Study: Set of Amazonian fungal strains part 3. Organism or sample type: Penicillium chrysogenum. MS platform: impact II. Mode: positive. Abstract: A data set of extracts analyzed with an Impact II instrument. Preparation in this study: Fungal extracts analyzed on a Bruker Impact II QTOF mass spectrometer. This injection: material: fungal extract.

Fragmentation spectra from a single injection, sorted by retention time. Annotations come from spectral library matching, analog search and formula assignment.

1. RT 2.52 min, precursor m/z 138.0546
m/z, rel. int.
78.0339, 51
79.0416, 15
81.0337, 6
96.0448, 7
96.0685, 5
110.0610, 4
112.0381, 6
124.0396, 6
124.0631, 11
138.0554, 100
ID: The ion is C7H8NO2+.
Annotated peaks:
78.0339 = C5H4N+ (loss of C2H4O2)
79.0416 = C5H5N+•
81.0337 = C5H5O+ (loss of C2H3NO)
96.0448 = C5H6NO+ (loss of C2H2O)
110.0610 = C6H8NO+ (loss of CO)
124.0396 = C6H6NO2+ (loss of CH2)
138.0554 = C7H8NO2+ precursor

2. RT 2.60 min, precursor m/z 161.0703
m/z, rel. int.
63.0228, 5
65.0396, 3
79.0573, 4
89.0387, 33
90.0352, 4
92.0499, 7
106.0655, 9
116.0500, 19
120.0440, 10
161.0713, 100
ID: The ion is C9H9N2O+.
Annotated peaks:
63.0228 = C5H3+ (loss of C4H6N2O)
65.0396 = C5H5+ (loss of C4H4N2O)
89.0387 = C7H5+ (loss of C2H4N2O)
92.0499 = C6H6N+ (loss of C3H3NO)
106.0655 = C7H8N+ (loss of C2HNO)
116.0500 = C8H6N+ (loss of CH3NO)
120.0440 = C7H6NO+ (loss of C2H3N)
161.0713 = C9H9N2O+ precursor

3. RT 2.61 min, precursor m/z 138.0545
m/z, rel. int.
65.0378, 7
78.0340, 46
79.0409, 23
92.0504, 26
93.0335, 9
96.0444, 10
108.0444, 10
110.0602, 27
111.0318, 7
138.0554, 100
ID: The ion is C7H8NO2+.
Annotated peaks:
65.0378 = C5H5+ (loss of C2H3NO2)
78.0340 = C5H4N+ (loss of C2H4O2)
79.0409 = C5H5N+•
92.0504 = C6H6N+ (loss of CH2O2)
93.0335 = C6H5O+ (loss of CH3NO)
96.0444 = C5H6NO+ (loss of C2H2O)
108.0444 = C6H6NO+ (loss of CH2O)
110.0602 = C6H8NO+ (loss of CO)
111.0318 = C5H5NO2+•
138.0554 = C7H8NO2+ precursor

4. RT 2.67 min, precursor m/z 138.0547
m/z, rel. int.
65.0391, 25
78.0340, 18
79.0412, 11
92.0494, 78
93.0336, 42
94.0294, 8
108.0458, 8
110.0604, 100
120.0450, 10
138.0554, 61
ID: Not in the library, but it fragments like 2-Acetamidophenol (CC(=O)Nc1ccccc1O) offset by -14.0157 = -CH2. (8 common, 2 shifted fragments) Ion C7H8NO2+, neutral C7H7NO2. Treat the relationship as a lead only.
Annotated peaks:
65.0391 = C5H5+ (loss of C2H3NO2)
78.0340 = C5H4N+ (loss of C2H4O2)
79.0412 = C5H5N+•
92.0494 = C6H6N+ (loss of CH2O2)
93.0336 = C6H5O+ (loss of CH3NO)
110.0604 = C6H8NO+ (loss of CO)
120.0450 = C7H6NO+ (loss of H2O)
138.0554 = C7H8NO2+ precursor

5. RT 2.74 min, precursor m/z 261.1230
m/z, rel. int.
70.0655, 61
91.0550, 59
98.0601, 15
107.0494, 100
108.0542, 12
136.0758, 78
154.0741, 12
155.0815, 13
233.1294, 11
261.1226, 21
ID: Level 3: C14H16N2O3 | [M+H]+ | cyclo(tyrosyl-prolyl) or isomer | C12CCCN1C(=O)C(Cc1ccc(O)cc1)NC2=O.
Annotated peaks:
70.0655 = C4H8N+
91.0550 = C7H7+
98.0601 = C5H8NO+
107.0494 = C7H7O+
136.0758 = C8H10NO+
154.0741 = C7H10N2O2+•
155.0815 = C7H11N2O2+
233.1294 = C13H17N2O2+ (loss of CO)
261.1226 = C14H17N2O3+ precursor

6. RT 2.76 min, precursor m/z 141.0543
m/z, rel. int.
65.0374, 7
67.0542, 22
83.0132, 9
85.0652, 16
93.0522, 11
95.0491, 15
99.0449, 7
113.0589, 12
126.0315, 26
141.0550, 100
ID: Best formula C7H8O3 as [M+H]+; not identified further.
Annotated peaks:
67.0542 = C5H7+ (loss of C2H2O3)
83.0132 = C4H3O2+ (loss of C3H6O)
85.0652 = C5H9O+ (loss of C2O2)
95.0491 = C6H7O+ (loss of CH2O2)
99.0449 = C5H7O2+ (loss of C2H2O)
113.0589 = C6H9O2+ (loss of CO)
126.0315 = C6H6O3+•
141.0550 = C7H9O3+ precursor

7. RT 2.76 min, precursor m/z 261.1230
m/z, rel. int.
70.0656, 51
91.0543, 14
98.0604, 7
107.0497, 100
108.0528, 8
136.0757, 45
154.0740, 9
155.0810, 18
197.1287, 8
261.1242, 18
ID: [M+H]+ of C14H16N2O3. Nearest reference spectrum cyclo(tyrosyl-prolyl), O=C1NC(Cc2ccc(O)cc2)C(=O)N2CCCC12; the fit is partial, so an isomer is as likely.
Annotated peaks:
70.0656 = C4H8N+
91.0543 = C7H7+
98.0604 = C5H8NO+
107.0497 = C7H7O+
136.0757 = C8H10NO+
155.0810 = C7H11N2O2+
261.1242 = C14H17N2O3+ precursor

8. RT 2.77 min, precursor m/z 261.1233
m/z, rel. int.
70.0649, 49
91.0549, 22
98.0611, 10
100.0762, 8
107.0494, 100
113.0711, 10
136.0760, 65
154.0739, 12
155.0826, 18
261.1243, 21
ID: Formula C14H16N2O3, ion [M+H]+. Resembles cyclo(tyrosyl-prolyl) (C12CCCN1C(=O)C(Cc1ccc(O)cc1)NC2=O) but not peak for peak; possibly an isomer.
Annotated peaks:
70.0649 = C4H8N+
91.0549 = C7H7+
98.0611 = C5H8NO+
107.0494 = C7H7O+
113.0711 = C5H9N2O+
136.0760 = C8H10NO+
154.0739 = C7H10N2O2+•
155.0826 = C7H11N2O2+
261.1243 = C14H17N2O3+ precursor

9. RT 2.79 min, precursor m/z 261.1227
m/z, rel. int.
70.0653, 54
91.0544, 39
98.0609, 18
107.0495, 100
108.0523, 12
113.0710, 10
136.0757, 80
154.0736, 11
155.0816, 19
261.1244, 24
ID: [M+H]+ of cyclo(tyrosyl-prolyl) (C14H16N2O3); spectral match. O=C1NC(Cc2ccc(O)cc2)C(=O)N2CCCC12.
Annotated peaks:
70.0653 = C4H8N+ pyrrolinium (proline/pyrrolidine immonium)
91.0544 = C7H7+ benzyl/tropylium
98.0609 = C5H8NO+
107.0495 = C7H7O+ hydroxybenzyl
113.0710 = C5H9N2O+
136.0757 = C8H10NO+ tyrosine immonium
154.0736 = C7H10N2O2+•
155.0816 = C7H11N2O2+ from *C1NC(=O)C2CCCN2C1=O
261.1244 = C14H17N2O3+ precursor

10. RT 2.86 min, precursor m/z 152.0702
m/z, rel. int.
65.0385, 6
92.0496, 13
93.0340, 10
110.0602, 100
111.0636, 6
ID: The ion is C8H10NO2+.
Annotated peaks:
65.0385 = C5H5+ (loss of C3H5NO2)
92.0496 = C6H6N+ (loss of C2H4O2)
93.0340 = C6H5O+ (loss of C2H5NO)
110.0602 = C6H8NO+ (loss of C2H2O)

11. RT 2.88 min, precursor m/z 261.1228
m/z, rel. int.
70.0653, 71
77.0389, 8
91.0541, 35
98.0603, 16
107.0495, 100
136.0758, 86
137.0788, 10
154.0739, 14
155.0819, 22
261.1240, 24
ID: Level 2: cyclo(tyrosyl-prolyl) | C14H16N2O3 | [M+H]+ | O=C1NC(Cc2ccc(O)cc2)C(=O)N2CCCC12.
Annotated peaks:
70.0653 = C4H8N+ pyrrolinium (proline/pyrrolidine immonium)
77.0389 = C6H5+ phenyl
91.0541 = C7H7+ benzyl/tropylium
98.0603 = C5H8NO+
107.0495 = C7H7O+ hydroxybenzyl
136.0758 = C8H10NO+ tyrosine immonium
154.0739 = C7H10N2O2+•
155.0819 = C7H11N2O2+ from *C1NC(=O)C2CCCN2C1=O
261.1240 = C14H17N2O3+ precursor

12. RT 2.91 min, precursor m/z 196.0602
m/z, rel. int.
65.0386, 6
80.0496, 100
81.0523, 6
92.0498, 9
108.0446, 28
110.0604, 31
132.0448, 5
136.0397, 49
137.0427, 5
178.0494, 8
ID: The ion is C9H10NO4+.
Annotated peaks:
65.0386 = C5H5+
80.0496 = C5H6N+
92.0498 = C6H6N+
108.0446 = C6H6NO+ (loss of C3H4O3)
110.0604 = C6H8NO+ (loss of C3H2O3)
132.0448 = C8H6NO+ (loss of CH2O2 + H2O)
136.0397 = C7H6NO2+ (loss of C2H4O2)
178.0494 = C9H8NO3+ (loss of H2O)

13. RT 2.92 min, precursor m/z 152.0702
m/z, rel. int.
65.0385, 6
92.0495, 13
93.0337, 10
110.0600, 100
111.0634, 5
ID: The ion is C8H10NO2+.
Annotated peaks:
65.0385 = C5H5+ (loss of C3H5NO2)
92.0495 = C6H6N+ (loss of C2H4O2)
93.0337 = C6H5O+ (loss of C2H5NO)
110.0600 = C6H8NO+ (loss of C2H2O)

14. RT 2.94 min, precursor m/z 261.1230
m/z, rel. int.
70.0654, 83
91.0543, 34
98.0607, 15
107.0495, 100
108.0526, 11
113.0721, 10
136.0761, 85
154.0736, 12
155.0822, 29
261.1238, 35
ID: Level 2: cyclo(tyrosyl-prolyl) | C14H16N2O3 | [M+H]+ | O=C1NC(Cc2ccc(O)cc2)C(=O)N2CCCC12 No standard was run, so an isomer is possible.
Annotated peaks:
70.0654 = C4H8N+ pyrrolinium (proline/pyrrolidine immonium)
91.0543 = C7H7+ benzyl/tropylium
98.0607 = C5H8NO+
107.0495 = C7H7O+ hydroxybenzyl
136.0761 = C8H10NO+ tyrosine immonium
154.0736 = C7H10N2O2+•
155.0822 = C7H11N2O2+ from *C1NC(=O)C2CCCN2C1=O
261.1238 = C14H17N2O3+ precursor

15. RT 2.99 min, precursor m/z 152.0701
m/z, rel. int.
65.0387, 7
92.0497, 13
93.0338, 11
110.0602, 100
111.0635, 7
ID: Ion C8H10NO2+, likely [M+H]+ of C8H9NO2; structure open.
Annotated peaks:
65.0387 = C5H5+ (loss of C3H5NO2)
92.0497 = C6H6N+ (loss of C2H4O2)
93.0338 = C6H5O+ (loss of C2H5NO)
110.0602 = C6H8NO+ (loss of C2H2O)
Ranked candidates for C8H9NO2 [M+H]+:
0.43 Acetaminophen, CC(=O)Nc1ccc(O)cc1
0.18 2-Acetamidophenol, CC(=O)Nc1ccccc1O
0.39 none of these

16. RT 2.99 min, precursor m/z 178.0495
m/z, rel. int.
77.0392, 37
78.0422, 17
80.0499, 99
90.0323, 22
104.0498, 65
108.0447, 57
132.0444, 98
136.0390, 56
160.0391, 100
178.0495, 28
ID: Ion C9H8NO3+, likely [M+H]+ of C9H7NO3; structure open.
Annotated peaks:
77.0392 = C6H5+
80.0499 = C5H6N+ (loss of C4H2O3)
104.0498 = C7H6N+ (loss of C2H2O3)
108.0447 = C6H6NO+ (loss of C3H2O2)
132.0444 = C8H6NO+ (loss of CH2O2)
136.0390 = C7H6NO2+ (loss of C2H2O)
160.0391 = C9H6NO2+ (loss of H2O)
178.0495 = C9H8NO3+ precursor

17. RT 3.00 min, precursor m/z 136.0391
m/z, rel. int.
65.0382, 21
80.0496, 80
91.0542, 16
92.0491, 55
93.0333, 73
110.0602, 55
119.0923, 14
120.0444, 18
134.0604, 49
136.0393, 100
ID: The ion is C7H6NO2+. Possibly formed in the source.
Annotated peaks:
65.0382 = C5H5+ (loss of C2HNO2)
80.0496 = C5H6N+ (loss of C2O2)
92.0491 = C6H6N+ (loss of CO2)
93.0333 = C6H5O+ (loss of HNCO)
136.0393 = C7H6NO2+ precursor

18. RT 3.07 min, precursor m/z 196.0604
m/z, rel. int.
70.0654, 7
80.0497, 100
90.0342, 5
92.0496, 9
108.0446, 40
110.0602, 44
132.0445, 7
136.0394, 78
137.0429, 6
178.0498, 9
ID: The ion is C9H10NO4+. Class: Benzene and substituted derivatives.
Annotated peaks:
80.0497 = C5H6N+
90.0342 = C6H4N+
92.0496 = C6H6N+
108.0446 = C6H6NO+ (loss of C3H4O3)
110.0602 = C6H8NO+ (loss of C3H2O3)
132.0445 = C8H6NO+ (loss of CH2O2 + H2O)
136.0394 = C7H6NO2+ (loss of C2H4O2)
178.0498 = C9H8NO3+ (loss of H2O)

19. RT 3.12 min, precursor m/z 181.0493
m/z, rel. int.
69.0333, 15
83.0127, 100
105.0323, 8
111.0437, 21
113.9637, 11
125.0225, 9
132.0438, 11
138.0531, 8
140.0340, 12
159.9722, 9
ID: The ion is C9H9O4+.
Annotated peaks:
69.0333 = C4H5O+
83.0127 = C4H3O2+ (loss of C5H6O2)
111.0437 = C6H7O2+ (loss of C3H2O2)
125.0225 = C6H5O3+ (loss of C3H4O)

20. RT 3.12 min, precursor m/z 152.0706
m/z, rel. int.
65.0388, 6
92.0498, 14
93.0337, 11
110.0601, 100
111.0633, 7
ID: Best structure, with high confidence: Acetaminophen, CC(=O)Nc1ccc(O)cc1 (C8H9NO2, [M+H]+).
Annotated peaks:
65.0388 = C5H5+ (loss of C3H5NO2)
92.0498 = C6H6N+ (loss of C2H4O2)
93.0337 = C6H5O+ from *c1ccc(O)cc1
110.0601 = C6H8NO+ (loss of C2H2O)
Ranked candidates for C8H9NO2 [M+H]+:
0.90 Acetaminophen, CC(=O)Nc1ccc(O)cc1
0.10 none of these

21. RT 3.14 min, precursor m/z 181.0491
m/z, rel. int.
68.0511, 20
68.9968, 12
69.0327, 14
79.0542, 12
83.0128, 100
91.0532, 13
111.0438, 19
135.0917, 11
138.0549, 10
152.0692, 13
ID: The ion is C9H9O4+.
Annotated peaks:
68.9968 = C3HO2+
69.0327 = C4H5O+
79.0542 = C6H7+
83.0128 = C4H3O2+ (loss of C5H6O2)
111.0438 = C6H7O2+ (loss of C3H2O2)

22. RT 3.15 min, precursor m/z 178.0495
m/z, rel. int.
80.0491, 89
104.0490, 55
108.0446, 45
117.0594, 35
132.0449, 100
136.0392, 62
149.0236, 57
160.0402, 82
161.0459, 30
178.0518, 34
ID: Ion C9H8NO3+, likely [M+H]+ of C9H7NO3; structure open.
Annotated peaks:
80.0491 = C5H6N+ (loss of C4H2O3)
104.0490 = C7H6N+ (loss of C2H2O3)
108.0446 = C6H6NO+ (loss of C3H2O2)
132.0449 = C8H6NO+ (loss of CH2O2)
136.0392 = C7H6NO2+ (loss of C2H2O)
149.0236 = C8H5O3+ (loss of CH3N)
160.0402 = C9H6NO2+ (loss of H2O)
178.0518 = C9H8NO3+ precursor

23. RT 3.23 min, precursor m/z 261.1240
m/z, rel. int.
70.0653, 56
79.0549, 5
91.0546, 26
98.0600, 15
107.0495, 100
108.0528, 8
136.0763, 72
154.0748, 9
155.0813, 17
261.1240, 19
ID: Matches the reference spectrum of cyclo(tyrosyl-prolyl). Formula C14H16N2O3, ion [M+H]+, structure C1(=O)C(Cc2ccc(O)cc2)NC(=O)C2CCCN12.
Annotated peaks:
70.0653 = C4H8N+ pyrrolinium (proline/pyrrolidine immonium)
79.0549 = C6H7+
91.0546 = C7H7+ benzyl/tropylium
98.0600 = C5H8NO+
107.0495 = C7H7O+ hydroxybenzyl
136.0763 = C8H10NO+ tyrosine immonium
155.0813 = C7H11N2O2+ from *C1NC(=O)C2CCCN2C1=O
261.1240 = C14H17N2O3+ precursor

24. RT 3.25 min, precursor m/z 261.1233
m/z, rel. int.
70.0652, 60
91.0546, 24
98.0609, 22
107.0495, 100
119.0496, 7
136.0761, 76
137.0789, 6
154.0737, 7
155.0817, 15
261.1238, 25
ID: Level 2: cyclo(tyrosyl-prolyl) | C14H16N2O3 | [M+H]+ | O=C1C(Cc2ccc(O)cc2)NC(=O)C2CCCN12.
Annotated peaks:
70.0652 = C4H8N+ pyrrolinium (proline/pyrrolidine immonium)
91.0546 = C7H7+ benzyl/tropylium
98.0609 = C5H8NO+
107.0495 = C7H7O+ hydroxybenzyl
119.0496 = C8H7O+
136.0761 = C8H10NO+ tyrosine immonium
155.0817 = C7H11N2O2+ from *C1NC(=O)C2CCCN2C1=O
261.1238 = C14H17N2O3+ precursor

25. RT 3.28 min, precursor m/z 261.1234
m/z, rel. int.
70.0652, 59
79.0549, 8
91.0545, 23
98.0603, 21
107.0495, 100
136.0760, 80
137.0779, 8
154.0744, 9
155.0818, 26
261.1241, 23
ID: cyclo(tyrosyl-prolyl), C14H16N2O3, [M+H]+, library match (level 2). SMILES O=C1NC(Cc2ccc(O)cc2)C(=O)N2CCCC12.
Annotated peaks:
70.0652 = C4H8N+ pyrrolinium (proline/pyrrolidine immonium)
79.0549 = C6H7+
91.0545 = C7H7+ benzyl/tropylium
98.0603 = C5H8NO+
107.0495 = C7H7O+ hydroxybenzyl
136.0760 = C8H10NO+ tyrosine immonium
155.0818 = C7H11N2O2+ from *C1NC(=O)C2CCCN2C1=O
261.1241 = C14H17N2O3+ precursor

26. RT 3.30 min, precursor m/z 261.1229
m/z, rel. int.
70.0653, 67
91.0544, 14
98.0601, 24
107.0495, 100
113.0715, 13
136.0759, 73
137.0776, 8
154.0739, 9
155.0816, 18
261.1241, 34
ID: C14H16N2O3, seen as [M+H]+. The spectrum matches cyclo(tyrosyl-prolyl), O=C1NC(Cc2ccc(O)cc2)C(=O)N2CCCC12 (MSI level 2).
Annotated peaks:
70.0653 = C4H8N+ pyrrolinium (proline/pyrrolidine immonium)
91.0544 = C7H7+ benzyl/tropylium
98.0601 = C5H8NO+
107.0495 = C7H7O+ hydroxybenzyl
113.0715 = C5H9N2O+
136.0759 = C8H10NO+ tyrosine immonium
155.0816 = C7H11N2O2+ from *C1NC(=O)C2CCCN2C1=O
261.1241 = C14H17N2O3+ precursor

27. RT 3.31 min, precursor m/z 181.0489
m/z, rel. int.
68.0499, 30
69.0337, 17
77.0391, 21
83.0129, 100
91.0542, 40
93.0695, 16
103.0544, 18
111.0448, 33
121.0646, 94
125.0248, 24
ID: The ion is C9H9O4+.
Annotated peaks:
69.0337 = C4H5O+
77.0391 = C6H5+
83.0129 = C4H3O2+ (loss of C5H6O2)
91.0542 = C7H7+ (loss of C2H2O4)
93.0695 = C7H9+ (loss of C2O4)
103.0544 = C8H7+ (loss of CH2O4)
111.0448 = C6H7O2+ (loss of C3H2O2)
Ranked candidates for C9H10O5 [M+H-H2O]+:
0.10 Cc1c(O)cc(CCC(=O)O)oc1=O (in silico)
0.90 none of these

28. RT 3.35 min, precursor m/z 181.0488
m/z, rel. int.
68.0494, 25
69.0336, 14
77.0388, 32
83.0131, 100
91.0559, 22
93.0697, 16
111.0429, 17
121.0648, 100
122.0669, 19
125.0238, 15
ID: The ion is C9H9O4+.
Annotated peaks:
69.0336 = C4H5O+
77.0388 = C6H5+
83.0131 = C4H3O2+ (loss of C5H6O2)
93.0697 = C7H9+ (loss of C2O4)
125.0238 = C6H5O3+ (loss of C3H4O)
Ranked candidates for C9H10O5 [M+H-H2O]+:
0.10 Cc1c(O)cc(CCC(=O)O)oc1=O (in silico)
0.90 none of these

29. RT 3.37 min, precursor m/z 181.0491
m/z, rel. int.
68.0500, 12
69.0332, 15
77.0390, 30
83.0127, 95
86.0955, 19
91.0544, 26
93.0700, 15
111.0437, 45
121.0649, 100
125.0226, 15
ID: Precursor ion composition C9H9O4+; no structure assigned.
Annotated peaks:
69.0332 = C4H5O+
77.0390 = C6H5+
83.0127 = C4H3O2+ (loss of C5H6O2)
91.0544 = C7H7+ (loss of C2H2O4)
93.0700 = C7H9+ (loss of C2O4)
111.0437 = C6H7O2+ (loss of C3H2O2)
125.0226 = C6H5O3+ (loss of C3H4O)

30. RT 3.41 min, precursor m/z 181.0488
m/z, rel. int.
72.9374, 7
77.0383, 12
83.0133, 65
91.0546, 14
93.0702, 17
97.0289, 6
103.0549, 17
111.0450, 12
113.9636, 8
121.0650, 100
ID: The ion is C9H9O4+.
Annotated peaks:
77.0383 = C6H5+
83.0133 = C4H3O2+ (loss of C5H6O2)
91.0546 = C7H7+ (loss of C2H2O4)
93.0702 = C7H9+ (loss of C2O4)
97.0289 = C5H5O2+ (loss of C4H4O2)
103.0549 = C8H7+ (loss of CH2O4)
111.0450 = C6H7O2+ (loss of C3H2O2)

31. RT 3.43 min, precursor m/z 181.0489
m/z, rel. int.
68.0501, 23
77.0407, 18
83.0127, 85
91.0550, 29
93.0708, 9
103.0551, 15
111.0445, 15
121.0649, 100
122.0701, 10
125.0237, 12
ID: The ion is C9H9O4+.
Annotated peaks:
83.0127 = C4H3O2+ (loss of C5H6O2)
91.0550 = C7H7+ (loss of C2H2O4)
93.0708 = C7H9+ (loss of C2O4)
103.0551 = C8H7+ (loss of CH2O4)
111.0445 = C6H7O2+ (loss of C3H2O2)
125.0237 = C6H5O3+ (loss of C3H4O)

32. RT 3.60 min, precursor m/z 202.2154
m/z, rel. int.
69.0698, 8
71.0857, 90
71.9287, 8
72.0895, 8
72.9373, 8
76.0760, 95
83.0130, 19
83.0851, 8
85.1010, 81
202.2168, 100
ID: Ion C12H28NO+, likely [M+H]+ of C12H27NO; structure open.
Annotated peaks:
69.0698 = C5H9+
71.0857 = C5H11+
76.0760 = C3H10NO+
83.0851 = C6H11+
85.1010 = C6H13+
202.2168 = C12H28NO+ precursor

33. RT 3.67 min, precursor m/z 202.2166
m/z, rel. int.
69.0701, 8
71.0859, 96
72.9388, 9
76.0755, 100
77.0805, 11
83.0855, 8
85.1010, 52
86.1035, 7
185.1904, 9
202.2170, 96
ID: Ion C12H28NO+, likely [M+H]+ of C12H27NO; structure open.
Annotated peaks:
69.0701 = C5H9+
71.0859 = C5H11+
76.0755 = C3H10NO+
83.0855 = C6H11+
85.1010 = C6H13+
185.1904 = C12H25O+ (loss of NH3)
202.2170 = C12H28NO+ precursor

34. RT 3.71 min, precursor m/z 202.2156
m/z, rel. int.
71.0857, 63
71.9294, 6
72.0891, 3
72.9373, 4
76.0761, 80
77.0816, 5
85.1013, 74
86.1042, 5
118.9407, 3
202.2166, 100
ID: Ion C12H28NO+, likely [M+H]+ of C12H27NO; structure open.
Annotated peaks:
71.0857 = C5H11+
76.0761 = C3H10NO+
85.1013 = C6H13+
202.2166 = C12H28NO+ precursor

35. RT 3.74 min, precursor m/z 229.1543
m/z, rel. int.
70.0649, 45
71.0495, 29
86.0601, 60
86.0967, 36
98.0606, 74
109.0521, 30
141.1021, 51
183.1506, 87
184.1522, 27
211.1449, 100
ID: Ion C11H21N2O3+, likely [M+H]+ of C11H20N2O3; structure open.
Annotated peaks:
70.0649 = C4H8N+
71.0495 = C4H7O+
86.0601 = C4H8NO+
86.0967 = C5H12N+
98.0606 = C5H8NO+
109.0521 = C6H7NO+•
141.1021 = C7H13N2O+ (loss of C4H8O2)
211.1449 = C11H19N2O2+ (loss of H2O)
Ranked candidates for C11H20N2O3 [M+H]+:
0.14 5S-hydroxynorvaline-S-Ile, CCC(C)C1NC(=O)C(CCCO)NC1=O
0.13 CC(C)CC1NC(=O)C(CCCO)NC1=O (in silico)
0.73 none of these

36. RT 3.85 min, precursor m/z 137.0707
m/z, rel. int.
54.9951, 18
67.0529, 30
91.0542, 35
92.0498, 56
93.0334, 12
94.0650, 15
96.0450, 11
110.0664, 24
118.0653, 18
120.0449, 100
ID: The ion is C7H9N2O+.
Annotated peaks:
92.0498 = C6H6N+ (loss of CH3NO)
93.0334 = C6H5O+ (loss of CH4N2)
94.0650 = C6H8N+ (loss of HNCO)
96.0450 = C5H6NO+ (loss of C2H3N)
120.0449 = C7H6NO+ (loss of NH3)

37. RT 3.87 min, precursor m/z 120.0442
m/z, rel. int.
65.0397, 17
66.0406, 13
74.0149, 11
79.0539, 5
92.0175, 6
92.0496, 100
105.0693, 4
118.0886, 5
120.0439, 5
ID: The ion is C7H6NO+. This ion alone may not settle the call.
Annotated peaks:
92.0496 = C6H6N+ (loss of CO)
120.0439 = C7H6NO+ precursor

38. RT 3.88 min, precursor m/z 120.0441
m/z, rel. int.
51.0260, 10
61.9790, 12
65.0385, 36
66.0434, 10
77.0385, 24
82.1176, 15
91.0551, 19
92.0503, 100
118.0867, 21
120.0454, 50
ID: The ion is C7H6NO+. This ion alone may not settle the call.
Annotated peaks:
65.0385 = C5H5+ (loss of C2HNO)
77.0385 = C6H5+ (loss of HNCO)
92.0503 = C6H6N+ (loss of CO)
120.0454 = C7H6NO+ precursor
